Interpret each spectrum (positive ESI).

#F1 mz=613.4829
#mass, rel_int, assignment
95.0888, 69, 
107.0873, 73, 
109.1007, 129, C8H13+
119.0856, 67, C9H11+
121.1024, 76, C9H13+
133.1024, 158, C10H13+
135.1167, 100, C10H15+
145.1008, 83, C11H13+
147.1176, 133, C11H15+
149.1325, 95, C11H17+
159.1172, 88, C12H15+
161.1322, 85, C12H17+
163.1481, 81, C12H19+
173.1330, 78, C13H17+
259.2060, 103, C18H27O+
261.2216, 192, C18H29O+
333.2448, 124, C21H33O3+
335.2586, 416, C21H35O3+
336.2617, 106, 
337.2734, 68, C21H37O3+
521.4381, 74, C36H57O2+ loss of C3H8O3
529.3943, 70, 
539.4448, 66, 
595.4734, 135, C39H63O4+ loss of H2O
596.4759, 70, 
611.4194, 218, 
611.9280, 142, 
613.4813, 1000, precursor
Which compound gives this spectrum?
Ion C39H65O5+, likely [M+H]+ of C39H64O5; structure open. Class: Glycerolipids. (p = 0.96). Elutes at 10.1 min.

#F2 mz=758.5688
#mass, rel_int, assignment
125.0022, 57, 
184.0740, 1000, C5H15NO4P+
185.0778, 65, 
511.2859, 105, 
758.5734, 78, precursor
What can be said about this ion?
Level 3: PC 34:2 | C42H80NO8P | [M+H]+. Elutes at 8.5 min.

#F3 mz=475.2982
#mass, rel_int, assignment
251.0475, 956, C12H12O4P+
252.0520, 141, 
307.1093, 1000, C16H20O4P+ loss of C12H24
308.1129, 241, 
363.1728, 875, C20H28O4P+ loss of C8H16
364.1758, 190, 
419.2371, 62, C24H36O4P+ loss of C4H8
Identity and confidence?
Ion C28H44O4P+, likely [M+H]+ of C28H43O4P; structure open. Class: Organic phosphoric acids and derivatives. (p = 0.90). Elutes at 8.1 min.
Candidates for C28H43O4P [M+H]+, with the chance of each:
bis(2,4-ditert-butylphenyl) hydrogen phosphate, CC(C)(C)c1ccc(OP(=O)(O)Oc2ccc(C(C)(C)C)cc2C(C)(C)C)c(C(C)(C)C)c1: 0.30
bis(2,6-ditert-butylphenyl) hydrogen phosphate, CC(C)(C)c1cccc(C(C)(C)C)c1OP(=O)(O)Oc1c(C(C)(C)C)cccc1C(C)(C)C: 0.07
CC(C)(C)CC(C)(C)c1ccc(OP(=O)(O)Oc2ccc(C(C)(C)CC(C)(C)C)cc2)cc1: 0.04
bis(3,5-ditert-butylphenyl) hydrogen phosphate, CC(C)(C)c1cc(OP(=O)(O)Oc2cc(C(C)(C)C)cc(C(C)(C)C)c2)cc(C(C)(C)C)c1: 0.03
other: 0.56

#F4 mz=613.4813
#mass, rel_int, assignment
95.0856, 122, C7H11+
105.0701, 60, C8H9+
109.1021, 150, C8H13+
121.1013, 93, C9H13+
123.1170, 85, C9H15+
131.0879, 70, 
133.1018, 203, C10H13+
135.1172, 144, C10H15+
145.1010, 92, C11H13+
147.1192, 163, 
149.1332, 117, C11H17+
159.1178, 76, C12H15+
163.1475, 59, 
173.1323, 177, C13H17+
175.1455, 69, 
187.1497, 122, C14H19+
191.1797, 74, C14H23+
243.2107, 67, C18H27+
259.2071, 100, C18H27O+
261.2224, 330, C18H29O+
333.2411, 114, 
335.2601, 484, C21H35O3+
336.2608, 175, 
337.2744, 109, C21H37O3+
522.4374, 79, 
539.4360, 76, 
595.4813, 146, 
613.4841, 1000, precursor
Annotation?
Ion C39H65O5+, likely [M+H]+ of C39H64O5; structure open. Class: Glycerolipids. (p = 0.92). Elutes at 9.5 min.

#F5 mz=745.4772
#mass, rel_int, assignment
135.1180, 43, C10H15+
148.9976, 818, C2H7NaO4P+
167.0059, 39, 
195.0009, 62, 
216.9222, 48, 
301.2095, 56, 
317.8743, 38, 
325.2184, 44, C22H29O2+
465.2379, 90, C23H39NaO6P+
467.2572, 102, 
468.2643, 42, 
485.2563, 46, 
489.2371, 63, C25H39NaO6P+
597.4869, 175, 
598.4859, 95, 
599.5048, 75, 
601.5154, 46, 
619.4727, 446, 
620.4713, 210, 
621.4801, 118, 
622.4913, 39, 
623.4915, 38, 
637.4812, 37, C39H66NaO5+ loss of C2H5O3P
742.4439, 57, 
742.4922, 37, 
742.9907, 44, 
743.4633, 156, 
745.4760, 1000, precursor
Annotation?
Ion C41H71NaO8P+, likely [M+Na]+ of C41H71O8P; structure open. Class: Glycerophospholipids. (p = 0.93). Elutes at 10.9 min.
Candidates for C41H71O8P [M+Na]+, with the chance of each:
CCC=CCC=CCC=CCCCCCCCC(=O)OC(COC(=O)CCCCCCCC=CCC=CCCCCC)COP(=O)(O)OCC: 0.30
other: 0.70

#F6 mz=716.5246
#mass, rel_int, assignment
95.0862, 46, C7H11+
109.1029, 57, 
239.2384, 41, C16H31O+
245.2260, 44, C18H29+
250.2533, 97, C17H32N+
262.2543, 773, C18H32N+
263.2550, 167, 
272.2597, 44, C16H34NO2+
280.2671, 124, 
306.2789, 57, C20H36NO+
504.4780, 44, C33H62NO2+
516.4786, 159, C34H62NO2+
517.4788, 47, 
534.4899, 116, C34H64NO3+ loss of C5H11O5P
535.4968, 42, 
575.5033, 1000, C37H67O4+ loss of C2H8NO4P
576.5062, 446, 
577.5089, 86, 
621.4876, 55, C34H70O7P+ loss of C5H5NO
696.5407, 52, 
What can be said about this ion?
PE 34:2, C39H74NO8P, [M+H]+; phosphatidylethanolamine by its class-specific fragments. Elutes at 9.9 min.

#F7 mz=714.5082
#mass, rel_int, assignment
269.1023, 87, 
287.1097, 1000, 
288.1147, 107, 
349.1995, 242, 
451.2670, 173, 
469.2778, 300, 
573.4890, 531, C37H65O4+ loss of C2H8NO4P
574.4925, 201, 
711.4605, 74, 
Which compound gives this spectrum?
[M+H]+ of PE 34:3, C39H72NO8P (rule-based lipid annotation). Elutes at 8.0 min.

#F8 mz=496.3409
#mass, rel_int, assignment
86.0986, 58, 
104.1085, 174, 
124.9997, 87, C2H6O4P+
184.0738, 1000, C5H15NO4P+
185.0768, 74, 
313.2753, 42, C19H37O3+ loss of C5H14NO4P
478.3261, 47, 
496.3401, 162, precursor
Best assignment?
Level 3: LPC 16:0 | C24H50NO7P | [M+H]+. Elutes at 7.0 min.

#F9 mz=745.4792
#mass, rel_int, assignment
121.1023, 41, C9H13+
148.9981, 1000, C2H7NaO4P+
167.0079, 54, C2H9NaO5P+
195.0030, 222, C3H9NaO6P+
263.2374, 51, C18H31O+
465.2372, 87, C23H39NaO6P+
466.2409, 45, 
467.2550, 118, 
468.2571, 69, 
489.2428, 46, 
597.4907, 186, 
598.4937, 117, C37H67NaO4+•
599.5042, 75, 
601.5187, 55, 
603.5337, 97, C39H71O4+ loss of C2NaO4P
619.4684, 623, 
620.4729, 299, 
621.4803, 137, 
622.4897, 55, 
743.4599, 215, 
745.4777, 947, precursor
What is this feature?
Ion C41H71NaO8P+, likely [M+Na]+ of C41H71O8P; structure open. Class: Glycerophospholipids. (p = 0.93). Elutes at 10.4 min.
Candidates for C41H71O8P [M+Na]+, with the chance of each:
CCC=CCC=CCC=CCCCCCCCC(=O)OC(COC(=O)CCCCCCCC=CCC=CCCCCC)COP(=O)(O)OCC: 0.30
other: 0.70

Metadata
Source given for the study: food metagenome
Acquired on: maXis
Study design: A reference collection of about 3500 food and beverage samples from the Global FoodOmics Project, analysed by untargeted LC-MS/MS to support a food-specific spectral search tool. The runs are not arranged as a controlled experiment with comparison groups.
Extract: ethanol
Method: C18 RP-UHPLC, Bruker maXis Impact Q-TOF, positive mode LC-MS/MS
Material: food and beverage
Study: Global Foodomics dataset 3500
MassIVE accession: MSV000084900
